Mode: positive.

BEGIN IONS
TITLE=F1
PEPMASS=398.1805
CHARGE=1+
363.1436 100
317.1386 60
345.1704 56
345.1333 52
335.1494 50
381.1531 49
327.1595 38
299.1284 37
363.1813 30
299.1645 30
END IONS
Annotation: Ion C19H28NO8+, likely [M+NH4]+ of C19H24O8; structure open. Confidence 0.93. It comes off at 5.2 min.
Fragment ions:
- 363.1436 = C19H23O7+ (loss of H2O + NH3)
- 345.1333 = C19H21O6+ (loss of 2 H2O + NH3)
- 335.1494 = C18H23O6+ (loss of CH5NO2)
- 317.1386 = C18H21O5+ (loss of CH7NO3)
- 299.1284 = C18H19O4+ (loss of CH9NO4)

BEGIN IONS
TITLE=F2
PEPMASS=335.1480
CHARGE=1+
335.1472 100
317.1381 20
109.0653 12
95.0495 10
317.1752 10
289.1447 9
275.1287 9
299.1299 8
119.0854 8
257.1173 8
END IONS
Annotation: No confident match or formula. It comes off at 5.2 min.

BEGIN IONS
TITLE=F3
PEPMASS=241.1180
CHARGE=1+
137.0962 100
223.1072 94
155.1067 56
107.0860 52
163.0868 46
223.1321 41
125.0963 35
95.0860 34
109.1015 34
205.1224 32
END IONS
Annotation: Best ion formula, uncertain: C11H17N2O4+. Confidence 0.89. It comes off at 5.2 min.
Fragment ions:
- 223.1072 = C11H15N2O3+ (loss of H2O)
- 163.0868 = C9H11N2O+ (loss of C2H6O3)
- 155.1067 = C9H15O2+ (loss of C2H2N2O2)
- 137.0962 = C9H13O+
- 125.0963 = C8H13O+
- 109.1015 = C8H13+
- 107.0860 = C8H11+
- 95.0860 = C7H11+

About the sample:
Source given for the study: environmental samples
Mass spectrometer: Q Exactive
Material: seawater dissolved organic matter
Method: IODA acquisition, positive mode
Data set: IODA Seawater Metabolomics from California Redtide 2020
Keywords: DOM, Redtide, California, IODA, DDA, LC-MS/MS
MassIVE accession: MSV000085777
